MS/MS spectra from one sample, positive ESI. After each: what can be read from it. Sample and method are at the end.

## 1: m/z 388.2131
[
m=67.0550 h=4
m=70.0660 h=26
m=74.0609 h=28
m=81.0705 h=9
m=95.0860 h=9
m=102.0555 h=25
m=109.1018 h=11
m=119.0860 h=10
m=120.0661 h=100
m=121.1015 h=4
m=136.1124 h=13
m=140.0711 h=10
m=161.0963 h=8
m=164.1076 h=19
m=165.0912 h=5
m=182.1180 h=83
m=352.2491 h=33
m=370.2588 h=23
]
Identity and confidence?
Ion formula C22H30NO5+; adduct and structure open. This ion alone may not settle the call. (p = 0.92). RT = 11.8 min.
Peak formulas, by exact mass: 70.0660 = C4H8N+; 74.0609 = C3H8NO+; 81.0705 = C6H9+; 95.0860 = C7H11+; 102.0555 = C4H8NO2+; 109.1018 = C8H13+; 119.0860 = C9H11+; 120.0661 = C4H10NO3+; 136.1124 = C9H14N+; 140.0711 = C7H10NO2+; 161.0963 = C11H13O+; 164.1076 = C10H14NO+; 165.0912 = C10H13O2+; 182.1180 = C10H16NO2+

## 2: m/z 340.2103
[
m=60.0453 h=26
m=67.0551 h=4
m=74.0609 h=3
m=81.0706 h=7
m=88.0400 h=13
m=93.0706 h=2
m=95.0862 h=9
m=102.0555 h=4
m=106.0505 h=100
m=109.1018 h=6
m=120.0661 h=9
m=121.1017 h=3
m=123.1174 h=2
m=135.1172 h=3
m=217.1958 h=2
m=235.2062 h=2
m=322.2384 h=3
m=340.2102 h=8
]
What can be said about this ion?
C16H31NNaO5+; most likely C16H31NO5 as [M+Na]+. No structure assigned. Likely class: Carboxylic acids and derivatives. This ion alone may not settle the call. (p = 0.92). RT = 11.8 min.
Peak formulas, by exact mass: 60.0453 = C2H6NO+; 67.0551 = C5H7+; 81.0706 = C6H9+; 88.0400 = C3H6NO2+; 95.0862 = C7H11+; 106.0505 = C3H8NO3+; 109.1018 = C8H13+; 120.0661 = C4H10NO3+; 340.2102 = C16H31NNaO5+ (precursor)

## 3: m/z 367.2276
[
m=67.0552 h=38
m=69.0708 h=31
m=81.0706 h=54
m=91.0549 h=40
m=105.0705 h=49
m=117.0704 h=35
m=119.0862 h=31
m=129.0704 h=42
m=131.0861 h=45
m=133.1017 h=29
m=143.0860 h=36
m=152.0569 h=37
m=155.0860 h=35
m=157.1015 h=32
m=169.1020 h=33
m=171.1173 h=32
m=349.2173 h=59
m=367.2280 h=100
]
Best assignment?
Precursor ion composition C24H31O3+; no structure assigned. RT = 11.9 min.
Peak formulas, by exact mass: 67.0552 = C5H7+; 69.0708 = C5H9+; 81.0706 = C6H9+; 91.0549 = C7H7+; 105.0705 = C8H9+; 117.0704 = C9H9+; 119.0862 = C9H11+; 129.0704 = C10H9+; 131.0861 = C10H11+; 133.1017 = C10H13+; 143.0860 = C11H11+; 155.0860 = C12H11+; 157.1015 = C12H13+; 169.1020 = C13H13+; 171.1173 = C13H15+; 349.2173 = C24H29O2+ (H2O lost); 367.2280 = C24H31O3+ (precursor)

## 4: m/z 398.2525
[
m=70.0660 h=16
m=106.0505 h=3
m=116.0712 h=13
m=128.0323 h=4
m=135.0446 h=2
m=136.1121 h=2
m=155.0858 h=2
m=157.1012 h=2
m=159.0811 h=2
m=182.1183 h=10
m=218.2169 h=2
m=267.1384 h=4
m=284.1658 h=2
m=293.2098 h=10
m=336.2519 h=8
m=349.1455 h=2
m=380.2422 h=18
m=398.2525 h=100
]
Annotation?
C19H37NNaO6+; most likely C19H37NO6 as [M+Na]+. No structure assigned. This ion alone may not settle the call. (p = 0.93). RT = 11.7 min.
Peak formulas, by exact mass: 70.0660 = C4H8N+; 106.0505 = C3H8NO3+; 116.0712 = C5H10NO2+; 128.0323 = C3H7NNaO3+; 135.0446 = C8H7O2+; 136.1121 = C9H14N+; 155.0858 = C12H11+; 157.1012 = C12H13+; 159.0811 = C11H11O+; 182.1183 = C10H16NO2+; 293.2098 = C16H30NaO3+; 336.2519 = C18H35NNaO3+ (CH2O3 lost); 380.2422 = C19H35NNaO5+ (H2O lost); 398.2525 = C19H37NNaO6+ (precursor)

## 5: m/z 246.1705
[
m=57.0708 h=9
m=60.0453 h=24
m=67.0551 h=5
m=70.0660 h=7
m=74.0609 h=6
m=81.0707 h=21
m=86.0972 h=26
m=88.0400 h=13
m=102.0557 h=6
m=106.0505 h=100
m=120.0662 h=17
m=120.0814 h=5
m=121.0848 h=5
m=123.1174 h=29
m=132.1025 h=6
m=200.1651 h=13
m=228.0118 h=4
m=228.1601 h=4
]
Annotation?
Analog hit: a known compound | CCCCCCCCCC(=O)N=C(CO)C(=O)O | [M+H]+ | delta -12.0000 | -C. Formula C12H23NO4, [M+H]+. The formula is firmer than the structure. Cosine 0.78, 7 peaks. RT = 11.7 min.
Peak formulas, by exact mass: 57.0708 = C4H9+; 60.0453 = C2H6NO+; 67.0551 = C5H7+; 81.0707 = C6H9+; 88.0400 = C3H6NO2+; 106.0505 = C3H8NO3+; 123.1174 = C9H15+

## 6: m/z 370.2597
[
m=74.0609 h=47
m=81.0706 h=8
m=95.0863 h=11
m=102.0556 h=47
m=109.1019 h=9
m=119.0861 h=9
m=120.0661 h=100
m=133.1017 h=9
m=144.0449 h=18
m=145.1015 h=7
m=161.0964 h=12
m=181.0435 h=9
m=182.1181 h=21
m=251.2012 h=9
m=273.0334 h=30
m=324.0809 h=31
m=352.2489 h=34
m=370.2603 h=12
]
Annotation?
Ion formula C20H36NO5+; adduct and structure open. Likely class: Carboxylic acids and derivatives. (p = 1.00). RT = 11.7 min.
Peak formulas, by exact mass: 74.0609 = C3H8NO+; 81.0706 = C6H9+; 95.0863 = C7H11+; 102.0556 = C4H8NO2+; 109.1019 = C8H13+; 119.0861 = C9H11+; 120.0661 = C4H10NO3+; 133.1017 = C10H13+; 144.0449 = C9H6NO+; 145.1015 = C11H13+; 161.0964 = C11H13O+; 182.1181 = C10H16NO2+; 251.2012 = C16H27O2+; 352.2489 = C20H34NO4+ (H2O lost); 370.2603 = C20H36NO5+ (precursor)

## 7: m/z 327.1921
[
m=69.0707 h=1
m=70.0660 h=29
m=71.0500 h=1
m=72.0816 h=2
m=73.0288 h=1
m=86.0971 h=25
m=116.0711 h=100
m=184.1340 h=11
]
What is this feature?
C16H27N2O5+; most likely C16H26N2O5 as [M+H]+. No structure assigned. Likely class: Carboxylic acids and derivatives. (p = 1.00). RT = 11.8 min.
Peak formulas, by exact mass: 70.0660 = C4H8N+; 86.0971 = C5H12N+; 116.0711 = C5H10NO2+; 184.1340 = C10H18NO2+

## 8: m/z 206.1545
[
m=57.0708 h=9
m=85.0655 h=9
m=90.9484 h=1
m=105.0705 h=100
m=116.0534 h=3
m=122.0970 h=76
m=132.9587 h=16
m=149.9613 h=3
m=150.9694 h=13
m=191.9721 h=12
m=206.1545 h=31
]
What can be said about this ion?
C13H20NO+; most likely C13H19NO as [M+H]+. No structure assigned. Likely class: Fatty Acyls. (p = 0.97). RT = 11.7 min.
Chance of each structure for C13H19NO [M+H]+: 0.19 N-(2-phenylethyl)pentanamide, CCCCC(=O)NCCc1ccccc1; 0.19 3-methyl-n-(2-phenylethyl)butanamide, CC(C)CC(=O)NCCc1ccccc1; 0.03 2-Methylbutyric acid 2-phenylethylamide, CCC(C)C(=O)NCCc1ccccc1; 0.59 none of these
Peak formulas, by exact mass: 57.0708 = C4H9+; 85.0655 = C5H9O+; 105.0705 = C8H9+; 122.0970 = C8H12N+ (C5H8O lost); 206.1545 = C13H20NO+ (precursor)

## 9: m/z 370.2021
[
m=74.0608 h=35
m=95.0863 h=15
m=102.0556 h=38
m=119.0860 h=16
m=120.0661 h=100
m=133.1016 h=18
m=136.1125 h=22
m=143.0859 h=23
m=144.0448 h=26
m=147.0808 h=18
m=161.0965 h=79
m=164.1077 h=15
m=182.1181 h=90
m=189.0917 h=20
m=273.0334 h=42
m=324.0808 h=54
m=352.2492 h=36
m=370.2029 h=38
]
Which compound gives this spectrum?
Ion formula C22H28NO4+; adduct and structure open. (p = 1.00). RT = 11.8 min.
Peak formulas, by exact mass: 74.0608 = C3H8NO+; 95.0863 = C7H11+; 102.0556 = C4H8NO2+; 119.0860 = C9H11+; 120.0661 = C4H10NO3+; 133.1016 = C10H13+; 136.1125 = C9H14N+; 143.0859 = C11H11+; 144.0448 = C9H6NO+; 147.0808 = C10H11O+; 161.0965 = C11H13O+; 164.1077 = C10H14NO+; 182.1181 = C10H16NO2+; 189.0917 = C12H13O2+; 370.2029 = C22H28NO4+ (precursor)

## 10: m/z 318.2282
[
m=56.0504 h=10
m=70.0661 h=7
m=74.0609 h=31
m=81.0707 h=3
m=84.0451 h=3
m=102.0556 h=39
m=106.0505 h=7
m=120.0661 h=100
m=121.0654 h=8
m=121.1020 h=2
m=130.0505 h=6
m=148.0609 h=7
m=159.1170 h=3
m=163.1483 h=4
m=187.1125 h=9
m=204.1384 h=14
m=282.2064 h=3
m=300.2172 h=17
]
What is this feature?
C16H32NO5+; most likely C16H31NO5 as [M+H]+. No structure assigned. Likely class: Carboxylic acids and derivatives. (p = 0.96). RT = 11.8 min.
Peak formulas, by exact mass: 56.0504 = C3H6N+; 70.0661 = C4H8N+; 74.0609 = C3H8NO+; 102.0556 = C4H8NO2+; 106.0505 = C3H8NO3+; 120.0661 = C4H10NO3+; 121.0654 = C8H9O+; 130.0505 = C5H8NO3+; 148.0609 = C5H10NO4+; 187.1125 = C13H15O+; 204.1384 = C13H18NO+; 300.2172 = C16H30NO4+ (H2O lost)

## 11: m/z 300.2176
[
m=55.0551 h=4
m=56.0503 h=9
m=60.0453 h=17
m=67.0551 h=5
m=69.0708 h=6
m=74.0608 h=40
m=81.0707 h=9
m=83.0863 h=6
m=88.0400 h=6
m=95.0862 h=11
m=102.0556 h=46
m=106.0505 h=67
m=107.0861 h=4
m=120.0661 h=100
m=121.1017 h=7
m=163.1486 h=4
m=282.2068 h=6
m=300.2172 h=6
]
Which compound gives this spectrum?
Ion formula C16H30NO4+; adduct and structure open. Likely class: Carboxylic acids and derivatives. (p = 1.00) May be an in-source fragment of scan 10. RT = 11.8 min.
Peak formulas, by exact mass: 56.0503 = C3H6N+; 60.0453 = C2H6NO+; 67.0551 = C5H7+; 69.0708 = C5H9+; 74.0608 = C3H8NO+; 81.0707 = C6H9+; 83.0863 = C6H11+; 88.0400 = C3H6NO2+; 95.0862 = C7H11+; 102.0556 = C4H8NO2+; 106.0505 = C3H8NO3+; 107.0861 = C8H11+; 120.0661 = C4H10NO3+; 121.1017 = C9H13+; 282.2068 = C16H28NO3+ (H2O lost); 300.2172 = C16H30NO4+ (precursor)

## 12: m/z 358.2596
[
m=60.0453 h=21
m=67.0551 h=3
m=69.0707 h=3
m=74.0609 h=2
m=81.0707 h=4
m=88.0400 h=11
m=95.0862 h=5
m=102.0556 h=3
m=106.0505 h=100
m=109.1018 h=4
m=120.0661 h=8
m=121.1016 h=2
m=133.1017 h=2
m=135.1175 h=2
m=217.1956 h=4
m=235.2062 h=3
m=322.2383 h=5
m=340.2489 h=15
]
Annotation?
Level 3: related to the [M+H]+ ion of 3-hydroxylauroyl serine, CCCCCCCCCC(O)CC(=O)NC(CO)C(=O)O, with +C4H6 (+54.0470 Da). That gives C19H35NO5 ([M+H]+). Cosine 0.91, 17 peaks. RT = 11.9 min.
Peak formulas, by exact mass: 60.0453 = C2H6NO+; 67.0551 = C5H7+; 69.0707 = C5H9+; 81.0707 = C6H9+; 88.0400 = C3H6NO2+; 95.0862 = C7H11+; 106.0505 = C3H8NO3+; 109.1018 = C8H13+; 121.1016 = C9H13+; 133.1017 = C10H13+; 135.1175 = C10H15+; 217.1956 = C16H25+; 235.2062 = C16H27O+; 322.2383 = C19H32NO3+ (2 H2O lost); 340.2489 = C19H34NO4+ (H2O lost)

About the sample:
Source: Bacillus amyloliquefaciens
MS platform: Q Exactive
Preparation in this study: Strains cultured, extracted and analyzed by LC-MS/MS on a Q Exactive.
Strain: GZYCT-4
Study: Tiny Earth JGI strains Batch 1
Repository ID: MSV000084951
